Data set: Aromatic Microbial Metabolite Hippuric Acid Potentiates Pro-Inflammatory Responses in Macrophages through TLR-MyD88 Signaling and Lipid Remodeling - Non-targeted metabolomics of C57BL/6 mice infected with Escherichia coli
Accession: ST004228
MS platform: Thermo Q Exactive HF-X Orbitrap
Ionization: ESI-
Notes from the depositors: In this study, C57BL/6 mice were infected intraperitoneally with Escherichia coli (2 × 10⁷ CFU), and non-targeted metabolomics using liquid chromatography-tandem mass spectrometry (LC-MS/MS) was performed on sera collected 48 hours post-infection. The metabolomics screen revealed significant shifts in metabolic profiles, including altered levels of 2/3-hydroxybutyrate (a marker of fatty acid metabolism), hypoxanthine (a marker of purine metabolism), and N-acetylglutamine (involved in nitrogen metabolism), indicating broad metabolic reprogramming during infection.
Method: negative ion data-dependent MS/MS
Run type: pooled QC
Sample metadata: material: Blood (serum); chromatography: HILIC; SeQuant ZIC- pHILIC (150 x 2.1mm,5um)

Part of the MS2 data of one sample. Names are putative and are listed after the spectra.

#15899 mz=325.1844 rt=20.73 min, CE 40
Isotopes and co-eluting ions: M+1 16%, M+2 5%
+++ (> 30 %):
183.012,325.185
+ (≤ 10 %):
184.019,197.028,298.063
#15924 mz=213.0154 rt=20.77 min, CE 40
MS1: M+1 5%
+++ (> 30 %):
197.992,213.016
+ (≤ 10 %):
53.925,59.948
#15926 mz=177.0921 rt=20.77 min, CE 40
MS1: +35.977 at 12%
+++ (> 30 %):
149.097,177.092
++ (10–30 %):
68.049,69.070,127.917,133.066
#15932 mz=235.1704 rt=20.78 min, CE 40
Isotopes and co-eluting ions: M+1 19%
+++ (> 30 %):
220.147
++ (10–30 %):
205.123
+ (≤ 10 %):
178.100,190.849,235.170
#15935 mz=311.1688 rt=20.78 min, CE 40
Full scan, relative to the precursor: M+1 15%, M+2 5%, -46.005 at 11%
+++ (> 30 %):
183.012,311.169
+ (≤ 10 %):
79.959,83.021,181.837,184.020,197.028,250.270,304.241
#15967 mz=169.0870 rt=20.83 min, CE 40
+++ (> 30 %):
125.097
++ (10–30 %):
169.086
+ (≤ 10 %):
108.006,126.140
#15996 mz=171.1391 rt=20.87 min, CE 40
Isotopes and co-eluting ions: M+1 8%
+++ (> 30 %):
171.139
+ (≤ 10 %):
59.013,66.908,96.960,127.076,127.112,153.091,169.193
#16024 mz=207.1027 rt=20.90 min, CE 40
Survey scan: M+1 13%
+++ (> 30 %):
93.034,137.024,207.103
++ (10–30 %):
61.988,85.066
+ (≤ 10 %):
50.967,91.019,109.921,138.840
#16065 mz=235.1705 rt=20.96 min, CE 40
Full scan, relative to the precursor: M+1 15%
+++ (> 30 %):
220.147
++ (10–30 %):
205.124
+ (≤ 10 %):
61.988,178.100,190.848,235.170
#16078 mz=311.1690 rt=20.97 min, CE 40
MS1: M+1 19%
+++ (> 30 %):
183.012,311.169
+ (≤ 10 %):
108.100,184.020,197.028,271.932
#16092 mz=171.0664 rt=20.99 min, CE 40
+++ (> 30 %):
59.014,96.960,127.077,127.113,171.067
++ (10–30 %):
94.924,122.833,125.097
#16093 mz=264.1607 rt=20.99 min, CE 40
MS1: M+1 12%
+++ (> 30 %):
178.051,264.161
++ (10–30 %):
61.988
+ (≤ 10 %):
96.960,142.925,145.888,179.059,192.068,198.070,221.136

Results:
15899 (325.1844): C18H29O3S-; most likely C18H30O3S as [M-H]-. No structure assigned. Class: Benzene and substituted derivatives.
Assigned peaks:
325.185 C18H29O3S- precursor
197.028 C9H9O3S-
184.019 C8H8O3S-•
183.012 C8H7O3S-
Structure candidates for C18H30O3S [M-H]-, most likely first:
4-dodecan-3-ylbenzenesulfonic acid, CCCCCCCCCC(CC)c1ccc(S(=O)(=O)O)cc1 (0.09)
4-dodecan-6-ylbenzenesulfonic acid, CCCCCCC(CCCCC)c1ccc(S(=O)(=O)O)cc1 (0.09)
4-dodecan-2-ylbenzenesulfonic acid, CCCCCCCCCCC(C)c1ccc(S(=O)(=O)O)cc1 (0.06)
Dodecylbenzenesulfonic acid, CCCCCCCCCCCCc1ccc(S(=O)(=O)O)cc1 (0.05)
other (0.71)
15924 (213.0154): C7H5N2O6-; most likely C7H6N2O6 as [M-H]-. No structure assigned. Confidence 0.92.
Structure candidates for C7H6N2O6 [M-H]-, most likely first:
COc1cc([N+](=O)[O-])c(O)cc1[N+](=O)[O-] (in silico) (0.07)
2-Methoxy-4,6-dinitrophenol, COc1cc([N+](=O)[O-])cc([N+](=O)[O-])c1O (0.07)
3,5-dinitroguaiacol, COc1c(O)cc([N+](=O)[O-])cc1[N+](=O)[O-] (0.04)
other (0.82)
15926 (177.0921): C11H13O2-; most likely C11H14O2 as [M-H]-. No structure assigned.
Assigned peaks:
177.092 C11H13O2- precursor
149.097 C10H13O- (loss of CO)
133.066 C9H9O- (loss of C2H4O)
69.070 C5H9-
15932 (235.1704): C15H23O2-; most likely C15H24O2 as [M-H]-. No structure assigned. Class: Phenols.
Assigned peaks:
235.170 C15H23O2- precursor
220.147 C14H20O2-•
205.123 C13H17O2- (loss of C2H6)
Structure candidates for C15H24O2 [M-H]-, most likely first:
2,6-di-tert-butyl-4-methoxyphenol, COc1cc(C(C)(C)C)c(O)c(C(C)(C)C)c1 (0.31)
2,5-Di-tert-butyl-4-methoxyphenol, COc1cc(C(C)(C)C)c(O)cc1C(C)(C)C (0.16)
other (0.53)
15935 (311.1688): Ion formula C17H27O3S-; adduct and structure open. Class: Benzene and substituted derivatives. Confidence 1.00.
Assigned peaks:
311.169 C17H27O3S- precursor
197.028 C9H9O3S-
184.020 C8H8O3S-•
183.012 C8H7O3S-
15967 (169.0870): C9H13O3-; most likely C9H14O3 as [M-H]-. No structure assigned.
Assigned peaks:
169.086 C9H13O3- precursor
125.097 C8H13O- (loss of CO2)
15996 (171.1391): C10H19O2-; most likely C10H20O2 as [M-H]-. No structure assigned.
Assigned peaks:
171.139 C10H19O2- precursor
127.112 C8H15O- (loss of C2H4O)
127.076 C7H11O2- (loss of C3H8)
59.013 C2H3O2-
16024 (207.1027): Ion formula C12H15O3-; adduct and structure open. Class: Benzene and substituted derivatives.
Assigned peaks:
207.103 C12H15O3- precursor
137.024 C7H5O3- (loss of C5H10)
93.034 C6H5O-
85.066 C5H9O-
16065 (235.1705): C15H23O2-; most likely C15H24O2 as [M-H]-. No structure assigned. Class: Phenols. Confidence 1.00.
Assigned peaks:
235.170 C15H23O2- precursor
220.147 C14H20O2-•
205.124 C13H17O2- (loss of C2H6)
Structure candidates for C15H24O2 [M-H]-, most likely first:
2,6-di-tert-butyl-4-methoxyphenol, COc1cc(C(C)(C)C)c(O)c(C(C)(C)C)c1 (0.31)
2,5-Di-tert-butyl-4-methoxyphenol, COc1cc(C(C)(C)C)c(O)cc1C(C)(C)C (0.16)
other (0.53)
16078 (311.1690): C17H27O3S-; most likely C17H28O3S as [M-H]-. No structure assigned. Class: Benzene and substituted derivatives. Confidence 0.99.
Assigned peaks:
311.169 C17H27O3S- precursor
197.028 C9H9O3S-
184.020 C8H8O3S-•
183.012 C8H7O3S-
Structure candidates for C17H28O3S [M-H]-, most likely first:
4-undecan-3-ylbenzenesulfonic acid, CCCCCCCCC(CC)c1ccc(S(=O)(=O)O)cc1 (0.13)
4-undecan-6-ylbenzenesulfonic acid, CCCCCC(CCCCC)c1ccc(S(=O)(=O)O)cc1 (0.11)
C11-LAS, CCCCCCC(CCCC)c1ccc(S(=O)(=O)O)cc1 (0.07)
4-undecan-2-ylbenzenesulfonic acid, CCCCCCCCCC(C)c1ccc(S(=O)(=O)O)cc1 (0.07)
other (0.62)
16092 (171.0664): Ion formula C8H11O4-; adduct and structure open. Confidence 0.96.
Assigned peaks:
171.067 C8H11O4- precursor
127.077 C7H11O2- (loss of CO2)
59.014 C2H3O2-
16093 (264.1607): Ion formula C15H22NO3-; adduct and structure open. Confidence 0.99.
Assigned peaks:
264.161 C15H22NO3- precursor
178.051 C9H8NO3- (loss of C6H14)
